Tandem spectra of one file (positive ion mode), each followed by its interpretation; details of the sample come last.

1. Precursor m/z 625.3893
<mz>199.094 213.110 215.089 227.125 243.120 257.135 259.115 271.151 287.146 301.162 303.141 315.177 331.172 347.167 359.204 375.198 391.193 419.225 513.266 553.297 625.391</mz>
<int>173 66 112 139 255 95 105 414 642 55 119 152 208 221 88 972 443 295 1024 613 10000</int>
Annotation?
Ion C32H58NaO10+, likely [M+Na]+ of C32H58O10; structure open. Class: Benzene and substituted derivatives. Observed at 5.3 min.
Assigned peaks: m/z 199.094 C8H16NaO4+; m/z 213.110 C9H18NaO4+; m/z 215.089 C8H16NaO5+; m/z 227.125 C10H20NaO4+; m/z 243.120 C10H20NaO5+; m/z 257.135 C11H22NaO5+; m/z 259.115 C10H20NaO6+; m/z 271.151 C12H24NaO5+; m/z 287.146 C12H24NaO6+; m/z 301.162 C13H26NaO6+; m/z 303.141 C12H24NaO7+; m/z 315.177 C14H28NaO6+; m/z 331.172 C14H28NaO7+; m/z 347.167 C14H28NaO8+; m/z 359.204 C16H32NaO7+; m/z 375.198 C16H32NaO8+; m/z 391.193 C16H32NaO9+; m/z 419.225 C18H36NaO9+; m/z 513.266 C24H42NaO10+; m/z 553.297 C27H46NaO10+; m/z 625.391 C32H58NaO10+ precursor
Structure candidates for C32H58O10 [M+Na]+, most likely first: Igepal CA, CC(C)(C)CC(C)(C)c1ccc(OCCOCCOCCOCCOCCOCCOCCOCCOCCO)cc1, p=0.47; something else, p=0.53

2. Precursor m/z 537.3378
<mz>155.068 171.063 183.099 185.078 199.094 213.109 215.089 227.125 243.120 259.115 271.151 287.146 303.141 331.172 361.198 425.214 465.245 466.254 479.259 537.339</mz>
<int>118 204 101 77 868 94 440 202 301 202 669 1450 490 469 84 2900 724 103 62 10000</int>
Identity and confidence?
Ion C28H50NaO8+, likely [M+Na]+ of C28H50O8; structure open. Class: Benzene and substituted derivatives. Observed at 5.3 min.
Assigned peaks: m/z 155.068 C6H12NaO3+; m/z 171.063 C6H12NaO4+; m/z 199.094 C8H16NaO4+; m/z 215.089 C8H16NaO5+; m/z 227.125 C10H20NaO4+; m/z 243.120 C10H20NaO5+; m/z 259.115 C10H20NaO6+; m/z 271.151 C12H24NaO5+; m/z 287.146 C12H24NaO6+; m/z 303.141 C12H24NaO7+; m/z 331.172 C14H28NaO7+; m/z 425.214 C20H34NaO8+; m/z 465.245 C23H38NaO8+; m/z 537.339 C28H50NaO8+ precursor
Structure candidates for C28H50O8 [M+Na]+, most likely first: CC(C)(C)CC(C)(C)c1ccc(OCCOCCOCCOCCOCCOCCOCCO)cc1, p=0.48; something else, p=0.52

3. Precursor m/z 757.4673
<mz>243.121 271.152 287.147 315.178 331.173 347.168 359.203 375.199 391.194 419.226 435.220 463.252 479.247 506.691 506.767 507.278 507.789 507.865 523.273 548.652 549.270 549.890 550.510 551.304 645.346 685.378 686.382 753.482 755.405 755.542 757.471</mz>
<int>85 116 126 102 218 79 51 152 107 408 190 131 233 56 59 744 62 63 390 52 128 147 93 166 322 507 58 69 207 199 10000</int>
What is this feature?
Ion C38H70NaO13+, likely [M+Na]+ of C38H70O13; structure open. Class: Benzene and substituted derivatives. Observed at 5.2 min.
Assigned peaks: m/z 243.121 C10H20NaO5+; m/z 271.152 C12H24NaO5+; m/z 287.147 C12H24NaO6+; m/z 315.178 C14H28NaO6+; m/z 331.173 C14H28NaO7+; m/z 347.168 C14H28NaO8+; m/z 359.203 C16H32NaO7+; m/z 375.199 C16H32NaO8+; m/z 391.194 C16H32NaO9+; m/z 645.346 C30H54NaO13+; m/z 685.378 C33H58NaO13+; m/z 757.471 C38H70NaO13+ precursor
Structure candidates for C38H70O13 [M+Na]+, most likely first: CC(C)(C)CC(C)(C)c1ccc(OCCOCCOCCOCCOCCOCCOCCOCCOCCOCCOCCOCCO)cc1, p=0.45; something else, p=0.55

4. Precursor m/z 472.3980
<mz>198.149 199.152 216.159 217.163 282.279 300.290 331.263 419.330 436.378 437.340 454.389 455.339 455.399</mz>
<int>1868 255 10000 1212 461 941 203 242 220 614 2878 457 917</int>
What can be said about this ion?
Formula C27H53NO5 ([M+H]+), rings plus double bonds: 2. No structure assigned. Observed at 5.2 min.
Assigned peaks: m/z 198.149 C11H20NO2+; m/z 216.159 C11H22NO3+; m/z 282.279 C18H36NO+; m/z 300.290 C18H38NO2+; m/z 454.389 C27H52NO4+

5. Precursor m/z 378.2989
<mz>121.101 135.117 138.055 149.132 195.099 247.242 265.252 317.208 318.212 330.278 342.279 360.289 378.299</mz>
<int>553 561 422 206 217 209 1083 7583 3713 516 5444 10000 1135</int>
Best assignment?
The ion is C23H40NO3+. Observed at 5.2 min.
Assigned peaks: m/z 121.101 C9H13+; m/z 135.117 C10H15+; m/z 138.055 C7H8NO2+; m/z 265.252 C18H33O+; m/z 330.278 C22H36NO+; m/z 342.279 C23H36NO+; m/z 360.289 C23H38NO2+; m/z 378.299 C23H40NO3+ precursor

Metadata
Source: Aspergillus sp. 3G and Phellinus noxius
Acquired on: LTQ Orbitrap Elite
Study design: Aspergillus strain 3G was cocultured with the wood-rotting fungus Phellinus noxius and the extract was analysed by LC-MS/MS. The dataset supports molecular networking, with fellutamides as a keyword of interest.
Preparation in this study: Coculture extract analysed by LC-MS/MS on an LTQ Orbitrap Elite in positive mode.
Sample metadata: treatment: co-culture with Phellinus noxius; method: positive mode, LTQ Orbitrap Elite; strain: 3G
Study: Aspergillus 3G cocultured with Phellinus noxius
Accession: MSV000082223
